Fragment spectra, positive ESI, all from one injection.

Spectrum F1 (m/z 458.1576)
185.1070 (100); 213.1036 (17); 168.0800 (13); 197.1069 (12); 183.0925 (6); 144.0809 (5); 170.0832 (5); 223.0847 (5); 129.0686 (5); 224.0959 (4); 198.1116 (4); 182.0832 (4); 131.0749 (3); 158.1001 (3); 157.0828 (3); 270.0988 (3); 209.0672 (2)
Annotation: No annotation. Retention time: 426 s.

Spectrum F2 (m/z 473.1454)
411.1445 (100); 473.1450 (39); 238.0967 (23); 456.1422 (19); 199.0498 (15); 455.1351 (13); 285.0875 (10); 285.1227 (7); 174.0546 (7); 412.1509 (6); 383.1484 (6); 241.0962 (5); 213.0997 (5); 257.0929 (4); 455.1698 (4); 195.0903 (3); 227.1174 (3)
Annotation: Ion formula C25H21N4O6+; adduct and structure open. Retention time: 428 s.
Assigned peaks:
174.0546 C10H8NO2+
199.0498 C11H7N2O2+
238.0967 C14H12N3O+
241.0962 C14H13N2O2+
257.0929 C14H13N2O3+
285.0875 C15H13N2O4+
411.1445 C24H19N4O3+ loss of CH2O3
455.1351 C25H19N4O5+ loss of H2O
456.1422 C25H20N4O5+•
473.1450 C25H21N4O6+ precursor

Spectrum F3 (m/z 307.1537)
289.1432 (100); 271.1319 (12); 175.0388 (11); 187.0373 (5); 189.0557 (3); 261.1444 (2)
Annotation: C17H23O5+; most likely C17H22O5 as [M+H]+. No structure assigned. Retention time: 433 s.
Assigned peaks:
175.0388 C10H7O3+
271.1319 C17H19O3+ loss of 2 H2O
289.1432 C17H21O4+ loss of H2O

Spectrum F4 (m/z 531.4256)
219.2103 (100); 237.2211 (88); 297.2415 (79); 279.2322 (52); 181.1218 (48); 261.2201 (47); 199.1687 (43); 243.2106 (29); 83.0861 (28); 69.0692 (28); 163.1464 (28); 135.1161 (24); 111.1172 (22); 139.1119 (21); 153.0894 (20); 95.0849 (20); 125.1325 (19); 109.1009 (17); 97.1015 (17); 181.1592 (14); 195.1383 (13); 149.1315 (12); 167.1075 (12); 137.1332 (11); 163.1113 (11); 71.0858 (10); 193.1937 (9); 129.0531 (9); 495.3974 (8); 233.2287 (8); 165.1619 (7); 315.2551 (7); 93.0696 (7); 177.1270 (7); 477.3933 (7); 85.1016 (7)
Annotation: C30H59O7+; most likely C30H58O7 as [M+H]+. No structure assigned. Retention time: 430 s.
Assigned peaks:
69.0692 C5H9+
71.0858 C5H11+
83.0861 C6H11+
85.1016 C6H13+
93.0696 C7H9+
95.0849 C7H11+
97.1015 C7H13+
109.1009 C8H13+
111.1172 C8H15+
125.1325 C9H17+
135.1161 C10H15+
137.1332 C10H17+
139.1119 C9H15O+
149.1315 C11H17+
163.1113 C11H15O+
167.1075 C10H15O2+
177.1270 C12H17O+
181.1218 C11H17O2+
181.1592 C12H21O+
195.1383 C12H19O2+
199.1687 C12H23O2+
219.2103 C16H27+
237.2211 C16H29O+
243.2106 C18H27+
261.2201 C18H29O+
279.2322 C18H31O2+
297.2415 C18H33O3+
477.3933 C30H53O4+ loss of 3 H2O

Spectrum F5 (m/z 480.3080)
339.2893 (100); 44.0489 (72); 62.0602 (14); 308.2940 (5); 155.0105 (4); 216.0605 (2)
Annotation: LPE 18:1, C23H46NO7P, [M+H]+; lysophosphatidylethanolamine by its class-specific fragments. Retention time: 431 s.
Assigned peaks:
44.0489 C2H6N+
62.0602 C2H8NO+
308.2940 C20H38NO+
339.2893 C21H39O3+

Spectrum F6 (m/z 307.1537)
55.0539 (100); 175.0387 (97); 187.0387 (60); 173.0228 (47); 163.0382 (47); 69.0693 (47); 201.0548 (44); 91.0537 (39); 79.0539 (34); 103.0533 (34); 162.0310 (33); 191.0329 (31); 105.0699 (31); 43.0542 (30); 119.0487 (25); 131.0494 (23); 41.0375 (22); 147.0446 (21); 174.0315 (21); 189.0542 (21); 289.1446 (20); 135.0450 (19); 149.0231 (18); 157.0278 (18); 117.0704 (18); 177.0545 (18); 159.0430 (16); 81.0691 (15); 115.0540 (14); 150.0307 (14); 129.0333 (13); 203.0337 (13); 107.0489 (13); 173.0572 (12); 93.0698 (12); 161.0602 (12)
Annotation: C17H23O5+; most likely C17H22O5 as [M+H]+. No structure assigned. Retention time: 432 s.
Assigned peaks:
43.0542 C3H7+
55.0539 C4H7+
69.0693 C5H9+
79.0539 C6H7+
81.0691 C6H9+
91.0537 C7H7+
93.0698 C7H9+
103.0533 C8H7+
105.0699 C8H9+
107.0489 C7H7O+
115.0540 C9H7+
117.0704 C9H9+
119.0487 C8H7O+
129.0333 C9H5O+
131.0494 C9H7O+
147.0446 C9H7O2+
149.0231 C8H5O3+
150.0307 C8H6O3+•
159.0430 C10H7O2+
161.0602 C10H9O2+
162.0310 C9H6O3+•
163.0382 C9H7O3+
174.0315 C10H6O3+•
175.0387 C10H7O3+
177.0545 C10H9O3+
189.0542 C11H9O3+
191.0329 C10H7O4+
Chance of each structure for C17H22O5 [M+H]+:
CCCCCCCC1CC2=CC(=O)C(C(=O)O)=C(O)C2=CO1 (0.15)
other (0.85)

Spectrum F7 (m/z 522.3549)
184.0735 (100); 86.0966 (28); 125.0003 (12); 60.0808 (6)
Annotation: Ion formula C26H53NO7P+; adduct and structure open. Retention time: 429 s.
Assigned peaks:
60.0808 C3H10N+
86.0966 C5H12N+
125.0003 C2H6O4P+
184.0735 C5H15NO4P+

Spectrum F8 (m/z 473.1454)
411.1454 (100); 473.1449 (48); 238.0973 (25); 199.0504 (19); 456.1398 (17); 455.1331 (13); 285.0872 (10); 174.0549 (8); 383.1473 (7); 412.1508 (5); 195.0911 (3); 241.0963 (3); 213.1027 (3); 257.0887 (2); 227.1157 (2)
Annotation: Ion formula C25H21N4O6+; adduct and structure open. Retention time: 427 s.
Assigned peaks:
174.0549 C10H8NO2+
199.0504 C11H7N2O2+
238.0973 C14H12N3O+
285.0872 C15H13N2O4+
411.1454 C24H19N4O3+ loss of CH2O3
473.1449 C25H21N4O6+ precursor

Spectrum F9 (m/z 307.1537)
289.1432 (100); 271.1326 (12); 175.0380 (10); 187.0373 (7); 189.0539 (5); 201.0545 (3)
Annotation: C17H23O5+; most likely C17H22O5 as [M+H]+. No structure assigned. Retention time: 432 s.
Assigned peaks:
175.0380 C10H7O3+
189.0539 C11H9O3+
271.1326 C17H19O3+ loss of 2 H2O
289.1432 C17H21O4+ loss of H2O

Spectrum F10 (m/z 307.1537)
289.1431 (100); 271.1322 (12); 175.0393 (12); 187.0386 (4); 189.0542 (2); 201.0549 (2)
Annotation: C17H23O5+; most likely C17H22O5 as [M+H]+. No structure assigned. Retention time: 430 s.
Assigned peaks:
175.0393 C10H7O3+
271.1322 C17H19O3+ loss of 2 H2O
289.1431 C17H21O4+ loss of H2O

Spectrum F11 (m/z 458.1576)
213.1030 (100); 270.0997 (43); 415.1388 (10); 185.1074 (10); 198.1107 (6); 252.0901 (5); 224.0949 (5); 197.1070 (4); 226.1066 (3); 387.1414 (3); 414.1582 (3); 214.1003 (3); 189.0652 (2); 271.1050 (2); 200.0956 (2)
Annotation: Not annotated. Retention time: 426 s.

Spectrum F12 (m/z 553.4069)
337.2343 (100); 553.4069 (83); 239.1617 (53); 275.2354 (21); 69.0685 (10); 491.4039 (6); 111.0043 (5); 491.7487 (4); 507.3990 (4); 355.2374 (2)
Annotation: C30H58NaO7+; most likely C30H58O7 as [M+Na]+. No structure assigned. Retention time: 432 s.
Assigned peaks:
111.0043 C3H4NaO3+
239.1617 C12H24NaO3+
337.2343 C18H34NaO4+
553.4069 C30H58NaO7+ precursor

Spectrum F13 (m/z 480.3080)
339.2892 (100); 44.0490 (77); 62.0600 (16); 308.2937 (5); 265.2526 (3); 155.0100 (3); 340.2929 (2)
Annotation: [M+H]+ of LPE 18:1, C23H46NO7P (rule-based lipid annotation). Retention time: 432 s.
Assigned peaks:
44.0490 C2H6N+
62.0600 C2H8NO+
308.2937 C20H38NO+
339.2892 C21H39O3+

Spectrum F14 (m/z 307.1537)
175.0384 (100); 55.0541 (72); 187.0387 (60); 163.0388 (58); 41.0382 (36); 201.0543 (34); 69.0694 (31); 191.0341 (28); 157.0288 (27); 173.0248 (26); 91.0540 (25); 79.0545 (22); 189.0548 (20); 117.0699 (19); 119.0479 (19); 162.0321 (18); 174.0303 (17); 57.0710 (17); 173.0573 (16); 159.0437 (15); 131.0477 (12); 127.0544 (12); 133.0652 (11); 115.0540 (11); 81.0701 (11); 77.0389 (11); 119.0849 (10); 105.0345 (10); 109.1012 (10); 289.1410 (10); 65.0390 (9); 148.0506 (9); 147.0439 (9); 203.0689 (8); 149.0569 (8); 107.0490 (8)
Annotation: C17H23O5+; most likely C17H22O5 as [M+H]+. No structure assigned. Retention time: 431 s.
Assigned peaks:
41.0382 C3H5+
55.0541 C4H7+
65.0390 C5H5+
69.0694 C5H9+
77.0389 C6H5+
79.0545 C6H7+
81.0701 C6H9+
91.0540 C7H7+
107.0490 C7H7O+
109.1012 C8H13+
115.0540 C9H7+
117.0699 C9H9+
119.0849 C9H11+
127.0544 C10H7+
133.0652 C9H9O+
147.0439 C9H7O2+
159.0437 C10H7O2+
163.0388 C9H7O3+
174.0303 C10H6O3+•
175.0384 C10H7O3+
189.0548 C11H9O3+
191.0341 C10H7O4+
Chance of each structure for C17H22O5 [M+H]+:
CCCCCCCC1CC2=CC(=O)C(C(=O)O)=C(O)C2=CO1 (0.15)
other (0.85)

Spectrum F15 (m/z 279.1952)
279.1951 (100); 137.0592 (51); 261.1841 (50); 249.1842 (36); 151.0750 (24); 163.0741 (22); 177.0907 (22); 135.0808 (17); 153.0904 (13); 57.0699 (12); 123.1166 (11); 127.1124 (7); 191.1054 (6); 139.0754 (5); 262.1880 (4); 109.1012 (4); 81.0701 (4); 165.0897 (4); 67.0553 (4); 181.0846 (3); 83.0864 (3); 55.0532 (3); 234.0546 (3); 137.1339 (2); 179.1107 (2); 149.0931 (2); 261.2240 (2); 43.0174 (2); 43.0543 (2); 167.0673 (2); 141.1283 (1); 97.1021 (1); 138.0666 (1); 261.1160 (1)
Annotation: Ion formula C17H27O3+; adduct and structure open. Retention time: 427 s.
Assigned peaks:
55.0532 C4H7+
57.0699 C4H9+
81.0701 C6H9+
83.0864 C6H11+
109.1012 C8H13+
123.1166 C9H15+
127.1124 C8H15O+
135.0808 C9H11O+
137.0592 C8H9O2+
139.0754 C8H11O2+
151.0750 C9H11O2+
153.0904 C9H13O2+
177.0907 C11H13O2+
249.1842 C16H25O2+ loss of CH2O
261.1841 C17H25O2+ loss of H2O
279.1951 C17H27O3+ precursor

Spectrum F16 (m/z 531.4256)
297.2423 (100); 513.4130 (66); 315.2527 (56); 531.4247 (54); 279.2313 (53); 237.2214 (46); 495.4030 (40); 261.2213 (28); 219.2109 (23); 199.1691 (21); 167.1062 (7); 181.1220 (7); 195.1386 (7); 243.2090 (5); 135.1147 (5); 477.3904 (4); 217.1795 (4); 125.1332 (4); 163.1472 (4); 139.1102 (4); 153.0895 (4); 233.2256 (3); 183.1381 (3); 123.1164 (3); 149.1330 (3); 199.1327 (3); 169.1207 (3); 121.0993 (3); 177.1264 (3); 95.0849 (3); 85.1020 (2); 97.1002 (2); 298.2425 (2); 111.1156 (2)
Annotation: C30H59O7+; most likely C30H58O7 as [M+H]+. No structure assigned. Retention time: 430 s.
Assigned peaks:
167.1062 C10H15O2+
181.1220 C11H17O2+
195.1386 C12H19O2+
199.1691 C12H23O2+
217.1795 C12H25O3+
219.2109 C16H27+
237.2214 C16H29O+
261.2213 C18H29O+
279.2313 C18H31O2+
297.2423 C18H33O3+
315.2527 C18H35O4+
495.4030 C30H55O5+ loss of 2 H2O
513.4130 C30H57O6+ loss of H2O
531.4247 C30H59O7+ precursor

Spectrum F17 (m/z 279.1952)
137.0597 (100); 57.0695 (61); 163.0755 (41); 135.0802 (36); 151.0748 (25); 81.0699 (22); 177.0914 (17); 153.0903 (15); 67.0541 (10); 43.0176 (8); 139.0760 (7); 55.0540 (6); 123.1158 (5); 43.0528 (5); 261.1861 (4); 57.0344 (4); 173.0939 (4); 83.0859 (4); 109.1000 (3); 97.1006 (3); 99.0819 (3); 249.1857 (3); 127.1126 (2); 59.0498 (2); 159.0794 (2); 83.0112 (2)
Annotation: Ion formula C17H27O3+; adduct and structure open. Retention time: 427 s.
Assigned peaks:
43.0176 C2H3O+
55.0540 C4H7+
57.0695 C4H9+
67.0541 C5H7+
81.0699 C6H9+
123.1158 C9H15+
135.0802 C9H11O+
137.0597 C8H9O2+
139.0760 C8H11O2+
151.0748 C9H11O2+
153.0903 C9H13O2+
163.0755 C10H11O2+
177.0914 C11H13O2+

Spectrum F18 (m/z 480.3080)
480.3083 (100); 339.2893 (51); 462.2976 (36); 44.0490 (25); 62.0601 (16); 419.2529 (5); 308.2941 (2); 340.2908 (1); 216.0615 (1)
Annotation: LPE 18:1, C23H46NO7P, [M+H]+; lysophosphatidylethanolamine by its class-specific fragments. Double-bond position and branching are not determined. Retention time: 432 s.
Assigned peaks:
44.0490 C2H6N+
62.0601 C2H8NO+
339.2893 C21H39O3+
462.2976 C23H45NO6P+ loss of H2O
480.3083 C23H47NO7P+ precursor

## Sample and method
Source: Penicillium atrosanguineum
Acquired on: 6545 Q-TOF LC/MS
Preparation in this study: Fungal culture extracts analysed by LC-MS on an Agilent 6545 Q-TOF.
Project: Phoenicin switch: Penicillium atrosanguineum on various growth media
